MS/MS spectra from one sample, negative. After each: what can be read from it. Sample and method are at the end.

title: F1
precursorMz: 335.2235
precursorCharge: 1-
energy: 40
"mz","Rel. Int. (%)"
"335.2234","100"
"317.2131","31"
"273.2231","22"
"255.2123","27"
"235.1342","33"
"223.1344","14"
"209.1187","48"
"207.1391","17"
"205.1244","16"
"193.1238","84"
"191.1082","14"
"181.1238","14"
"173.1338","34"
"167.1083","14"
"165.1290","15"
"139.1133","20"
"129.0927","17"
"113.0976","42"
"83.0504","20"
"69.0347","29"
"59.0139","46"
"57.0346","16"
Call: The ion is C20H31O4-. Likely class: Fatty Acyls. Observed at 8.5 min.
Annotated peaks: 335.2234 C20H31O4- precursor; 317.2131 C20H29O3- (H2O lost); 273.2231 C19H29O- (CH2O3 lost); 255.2123 C19H27- (CH4O4 lost); 235.1342 C14H19O3-; 223.1344 C13H19O3-; 209.1187 C12H17O3-; 207.1391 C13H19O2-; 205.1244 C13H17O2-; 193.1238 C12H17O2-; 191.1082 C12H15O2-; 181.1238 C11H17O2-; 173.1338 C13H17-; 167.1083 C10H15O2-; 165.1290 C11H17O-; 139.1133 C9H15O-; 129.0927 C7H13O2-; 113.0976 C7H13O-; 83.0504 C5H7O-; 69.0347 C4H5O-; 59.0139 C2H3O2-; 57.0346 C3H5O-

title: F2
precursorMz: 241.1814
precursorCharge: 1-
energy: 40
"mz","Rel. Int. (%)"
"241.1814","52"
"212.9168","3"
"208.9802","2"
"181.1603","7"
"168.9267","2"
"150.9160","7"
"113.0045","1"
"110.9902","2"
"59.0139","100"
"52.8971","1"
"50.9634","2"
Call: Ion C14H25O3-, likely [M-H]- of C14H26O3; structure open. Observed at 8.7 min.
Annotated peaks: 241.1814 C14H25O3- precursor; 181.1603 C12H21O- (C2H4O2 lost); 59.0139 C2H3O2-

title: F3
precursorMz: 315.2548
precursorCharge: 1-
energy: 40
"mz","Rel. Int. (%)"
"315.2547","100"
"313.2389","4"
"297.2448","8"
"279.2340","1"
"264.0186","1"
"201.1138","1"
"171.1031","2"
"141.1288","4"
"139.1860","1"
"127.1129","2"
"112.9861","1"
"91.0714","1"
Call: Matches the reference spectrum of 9,10-Dihydroxystearic acid. Formula C18H36O4, ion [M-H]-, structure CCCCCCCCC(O)C(O)CCCCCCCC(=O)O. The spectrum does not place double bonds or branches. Belongs to Lipids and lipid-like molecules > Fatty Acyls. Observed at 8.8 min.
Annotated peaks: 315.2547 C18H35O4- precursor; 297.2448 C18H33O3- (H2O lost); 279.2340 C18H31O2- (2 H2O lost); 201.1138 C10H17O4-; 171.1031 C9H15O3-; 141.1288 C9H17O-; 127.1129 C8H15O-

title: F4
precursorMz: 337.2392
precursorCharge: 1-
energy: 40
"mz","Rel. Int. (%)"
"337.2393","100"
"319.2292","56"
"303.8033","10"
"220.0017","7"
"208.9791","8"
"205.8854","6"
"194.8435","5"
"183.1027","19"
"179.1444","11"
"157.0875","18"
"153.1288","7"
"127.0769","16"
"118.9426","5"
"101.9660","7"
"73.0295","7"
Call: Ion C20H33O4-, likely [M-H]- of C20H34O4; structure open. Observed at 8.8 min.
Annotated peaks: 337.2393 C20H33O4- precursor; 319.2292 C20H31O3- (H2O lost); 183.1027 C10H15O3-; 179.1444 C12H19O-; 157.0875 C8H13O3-; 153.1288 C10H17O-; 127.0769 C7H11O2-; 73.0295 C3H5O2-

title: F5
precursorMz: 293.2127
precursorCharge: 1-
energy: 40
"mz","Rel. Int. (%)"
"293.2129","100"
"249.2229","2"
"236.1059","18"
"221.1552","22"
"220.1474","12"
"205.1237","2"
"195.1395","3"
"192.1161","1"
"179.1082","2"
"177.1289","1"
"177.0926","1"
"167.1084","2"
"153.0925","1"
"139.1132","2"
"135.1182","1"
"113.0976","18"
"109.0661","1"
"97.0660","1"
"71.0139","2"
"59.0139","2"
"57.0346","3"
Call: The ion is C18H29O3-. Likely class: Fatty Acyls. Observed at 8.8 min.
Annotated peaks: 293.2129 C18H29O3- precursor; 249.2229 C17H29O- (CO2 lost); 221.1552 C14H21O2- (C4H8O lost); 220.1474 C14H20O2-•; 205.1237 C13H17O2- (C5H12O lost); 195.1395 C12H19O2- (C6H10O lost); 179.1082 C11H15O2-; 177.1289 C12H17O-; 177.0926 C11H13O2-; 167.1084 C10H15O2-; 139.1132 C9H15O-; 113.0976 C7H13O-; 71.0139 C3H3O2-; 59.0139 C2H3O2-; 57.0346 C3H5O-

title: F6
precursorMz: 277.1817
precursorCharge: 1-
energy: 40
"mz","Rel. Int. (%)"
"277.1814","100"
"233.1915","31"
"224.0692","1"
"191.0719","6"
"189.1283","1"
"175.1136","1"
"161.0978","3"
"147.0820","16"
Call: Ion C17H25O3-, likely [M-H]- of C17H26O3; structure open. Likely class: Benzene and substituted derivatives. Observed at 8.9 min.
Annotated peaks: 277.1814 C17H25O3- precursor; 233.1915 C16H25O- (CO2 lost); 191.0719 C11H11O3- (C6H14 lost); 161.0978 C11H13O-; 147.0820 C10H11O-

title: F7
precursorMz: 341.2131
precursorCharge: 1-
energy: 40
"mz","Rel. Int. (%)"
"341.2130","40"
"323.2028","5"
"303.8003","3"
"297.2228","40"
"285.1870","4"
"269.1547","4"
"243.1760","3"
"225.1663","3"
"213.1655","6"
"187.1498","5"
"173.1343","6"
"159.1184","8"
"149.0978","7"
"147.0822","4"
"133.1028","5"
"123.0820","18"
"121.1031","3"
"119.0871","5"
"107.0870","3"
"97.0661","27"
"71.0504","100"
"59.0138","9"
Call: Ion C22H29O3-, likely [M-H]- of C22H30O3; structure open. Observed at 8.9 min.
Annotated peaks: 341.2130 C22H29O3- precursor; 323.2028 C22H27O2- (H2O lost); 297.2228 C21H29O- (CO2 lost); 285.1870 C19H25O2- (C3H4O lost); 213.1655 C16H21-; 187.1498 C14H19-; 173.1343 C13H17-; 159.1184 C12H15-; 149.0978 C10H13O-; 133.1028 C10H13-; 123.0820 C8H11O-; 119.0871 C9H11-; 97.0661 C6H9O-; 71.0504 C4H7O-; 59.0138 C2H3O2-

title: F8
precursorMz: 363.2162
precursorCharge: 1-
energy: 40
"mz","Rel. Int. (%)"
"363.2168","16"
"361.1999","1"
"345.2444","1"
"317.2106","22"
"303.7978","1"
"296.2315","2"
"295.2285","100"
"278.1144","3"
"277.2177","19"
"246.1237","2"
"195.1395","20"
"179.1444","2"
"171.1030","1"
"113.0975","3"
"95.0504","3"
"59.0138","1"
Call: The ion is C19H32NaO5-. Another ion of the same compound would help confirm this. Observed at 8.9 min.
Annotated peaks: 363.2168 C19H32NaO5- precursor; 317.2106 C18H30NaO3- (CH2O2 lost); 295.2285 C18H31O3- (CHNaO2 lost); 277.2177 C18H29O2- (CH3NaO3 lost); 195.1395 C12H19O2-

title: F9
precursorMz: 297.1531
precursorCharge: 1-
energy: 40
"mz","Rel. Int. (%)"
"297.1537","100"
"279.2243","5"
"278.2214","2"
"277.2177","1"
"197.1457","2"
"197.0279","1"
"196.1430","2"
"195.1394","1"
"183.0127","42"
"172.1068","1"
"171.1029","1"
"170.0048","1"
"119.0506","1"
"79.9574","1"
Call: Ion C16H25O3S-, likely [M-H]- of C16H26O3S; structure open. Likely class: Benzene and substituted derivatives. Observed at 8.9 min.
Annotated peaks: 297.1537 C16H25O3S- precursor; 183.0127 C8H7O3S-
Structure candidates for C16H26O3S [M-H]-, most likely first: 0.18 4-decan-3-ylbenzenesulfonic acid, CCCCCCCC(CC)c1ccc(S(=O)(=O)O)cc1; 0.07 4-decan-2-ylbenzenesulfonic acid, CCCCCCCCC(C)c1ccc(S(=O)(=O)O)cc1; 0.05 4-decylbenzenesulfonic acid, CCCCCCCCCCc1ccc(S(=O)(=O)O)cc1; 0.04 4-decan-5-ylbenzenesulfonic acid, CCCCCC(CCCC)c1ccc(S(=O)(=O)O)cc1; 0.04 C10-LAS, CCCCCCC(CCC)c1ccc(S(=O)(=O)O)cc1; 0.62 not listed

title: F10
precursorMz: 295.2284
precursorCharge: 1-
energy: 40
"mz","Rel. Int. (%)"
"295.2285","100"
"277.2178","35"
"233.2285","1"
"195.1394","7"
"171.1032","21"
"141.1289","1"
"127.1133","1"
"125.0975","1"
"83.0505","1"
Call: The ion is C18H31O3-. Likely class: Fatty Acyls. Observed at 9.0 min.
Annotated peaks: 295.2285 C18H31O3- precursor; 277.2178 C18H29O2- (H2O lost); 195.1394 C12H19O2-; 171.1032 C9H15O3-

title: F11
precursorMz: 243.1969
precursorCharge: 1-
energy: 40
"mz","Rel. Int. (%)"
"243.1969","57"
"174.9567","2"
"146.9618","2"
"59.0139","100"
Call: The ion is C14H27O3-. Likely class: Fatty Acyls. Observed at 9.0 min.
Annotated peaks: 243.1969 C14H27O3- precursor; 59.0139 C2H3O2-

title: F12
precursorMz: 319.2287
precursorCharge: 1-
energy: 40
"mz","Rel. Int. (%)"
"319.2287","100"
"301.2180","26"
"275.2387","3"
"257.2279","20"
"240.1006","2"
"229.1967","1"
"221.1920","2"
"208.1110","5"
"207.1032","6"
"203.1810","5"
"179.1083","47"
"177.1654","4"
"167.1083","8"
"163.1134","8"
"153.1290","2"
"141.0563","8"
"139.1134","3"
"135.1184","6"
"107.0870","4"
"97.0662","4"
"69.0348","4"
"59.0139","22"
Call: FA 20:4;O, C20H32O3, [M-H]- (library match). Compound class: fatty acid. Observed at 9.1 min.
Annotated peaks: 319.2287 C20H31O3- precursor; 301.2180 C20H29O2- (H2O lost); 275.2387 C19H31O- (CO2 lost); 257.2279 C19H29- (CH2O3 lost); 229.1967 C17H25- (C3H6O3 lost); 208.1110 C12H16O3-•; 207.1032 C12H15O3-; 203.1810 C15H23-; 179.1083 C11H15O2-; 177.1654 C13H21-; 163.1134 C11H15O-; 153.1290 C10H17O-; 139.1134 C9H15O-; 135.1184 C10H15-; 107.0870 C8H11-; 69.0348 C4H5O-; 59.0139 C2H3O2-

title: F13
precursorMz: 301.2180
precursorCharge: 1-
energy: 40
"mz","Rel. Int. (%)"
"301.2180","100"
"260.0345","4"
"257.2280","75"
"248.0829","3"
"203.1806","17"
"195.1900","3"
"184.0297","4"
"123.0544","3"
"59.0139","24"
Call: The ion is C20H29O2-. Likely class: Fatty Acyls. Observed at 9.1 min.
Annotated peaks: 301.2180 C20H29O2- precursor; 257.2280 C19H29- (CO2 lost); 203.1806 C15H23- (C5H6O2 lost); 59.0139 C2H3O2-

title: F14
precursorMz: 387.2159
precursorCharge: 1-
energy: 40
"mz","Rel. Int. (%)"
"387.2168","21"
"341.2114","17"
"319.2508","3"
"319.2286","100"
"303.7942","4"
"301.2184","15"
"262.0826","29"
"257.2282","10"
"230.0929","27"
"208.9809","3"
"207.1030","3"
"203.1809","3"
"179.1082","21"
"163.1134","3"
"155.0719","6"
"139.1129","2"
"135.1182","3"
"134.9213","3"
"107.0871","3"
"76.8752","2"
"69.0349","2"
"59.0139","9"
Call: The ion is C21H32NaO5-. Likely class: Fatty Acyls. Another ion of the same compound would help confirm this. Observed at 9.1 min.
Annotated peaks: 387.2168 C21H32NaO5- precursor; 341.2114 C20H30NaO3- (CH2O2 lost); 319.2286 C20H31O3- (CHNaO2 lost); 301.2184 C20H29O2- (CH3NaO3 lost); 262.0826 C12H15NaO5-•; 257.2282 C19H29-; 230.0929 C12H15NaO3-•; 179.1082 C11H15O2-; 155.0719 C8H11O3-; 59.0139 C2H3O2-

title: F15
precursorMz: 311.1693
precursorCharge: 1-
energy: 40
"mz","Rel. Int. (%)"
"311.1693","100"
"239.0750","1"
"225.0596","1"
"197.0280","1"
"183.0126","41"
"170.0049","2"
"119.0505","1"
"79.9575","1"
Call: The ion is C17H27O3S-. Likely class: Benzene and substituted derivatives. Observed at 9.2 min.
Annotated peaks: 311.1693 C17H27O3S- precursor; 183.0126 C8H7O3S-

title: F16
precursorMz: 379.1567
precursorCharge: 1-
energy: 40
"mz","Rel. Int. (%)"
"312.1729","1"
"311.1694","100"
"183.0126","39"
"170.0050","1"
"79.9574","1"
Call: Ion C18H28NaO5S-, likely [M-H+HCOONa]- of C17H28O3S; structure open. Likely class: Benzene and substituted derivatives. Another ion of the same compound would help confirm this. Observed at 9.2 min.
Annotated peaks: 311.1694 C17H27O3S- (CHNaO2 lost); 183.0126 C8H7O3S-

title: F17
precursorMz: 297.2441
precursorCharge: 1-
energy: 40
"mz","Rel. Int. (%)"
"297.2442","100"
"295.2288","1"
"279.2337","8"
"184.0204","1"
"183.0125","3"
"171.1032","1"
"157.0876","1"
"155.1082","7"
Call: The ion is C18H33O3-. Likely class: Fatty Acyls. Observed at 9.2 min.
Annotated peaks: 297.2442 C18H33O3- precursor; 279.2337 C18H31O2- (H2O lost); 171.1032 C9H15O3-; 157.0876 C8H13O3-; 155.1082 C9H15O2-

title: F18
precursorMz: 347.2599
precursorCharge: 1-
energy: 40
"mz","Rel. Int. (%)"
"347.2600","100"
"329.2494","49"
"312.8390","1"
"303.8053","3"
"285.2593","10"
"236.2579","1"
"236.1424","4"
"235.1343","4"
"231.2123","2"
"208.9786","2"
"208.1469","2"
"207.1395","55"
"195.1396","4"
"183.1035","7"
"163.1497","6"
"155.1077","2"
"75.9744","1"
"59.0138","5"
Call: Ion C22H35O3-, likely [M-H]- of C22H36O3; structure open. Likely class: Fatty Acyls. Observed at 9.5 min.
Annotated peaks: 347.2600 C22H35O3- precursor; 329.2494 C22H33O2- (H2O lost); 285.2593 C21H33- (CH2O3 lost); 235.1343 C14H19O3-; 231.2123 C17H27-; 207.1395 C13H19O2-; 195.1396 C12H19O2-; 183.1035 C10H15O3-; 163.1497 C12H19-; 59.0138 C2H3O2-

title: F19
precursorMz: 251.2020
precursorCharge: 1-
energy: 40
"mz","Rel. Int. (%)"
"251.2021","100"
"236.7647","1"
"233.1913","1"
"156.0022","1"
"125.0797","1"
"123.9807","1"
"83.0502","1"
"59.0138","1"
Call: The ion is C16H27O2-. Observed at 9.6 min.
Annotated peaks: 251.2021 C16H27O2- precursor; 233.1913 C16H25O- (H2O lost); 83.0502 C5H7O-; 59.0138 C2H3O2-

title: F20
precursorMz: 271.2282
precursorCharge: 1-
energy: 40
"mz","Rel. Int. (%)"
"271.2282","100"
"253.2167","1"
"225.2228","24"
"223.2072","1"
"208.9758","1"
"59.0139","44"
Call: The ion is C16H31O3-. Observed at 9.6 min.
Annotated peaks: 271.2282 C16H31O3- precursor; 225.2228 C15H29O- (CH2O2 lost); 59.0139 C2H3O2-

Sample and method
Species: Homo sapiens
Instrument: Thermo Q Exactive HF-X Orbitrap
Method: reversed phase C18, negative mode
Treatment: untreated control
Material: monocytes (cultured cells)
This injection: sample source: Cultured cells; chromatography: Reversed phase; ACQUITY UPLC BEH C18 (100 x 2.1mm,1.7um)
Dataset: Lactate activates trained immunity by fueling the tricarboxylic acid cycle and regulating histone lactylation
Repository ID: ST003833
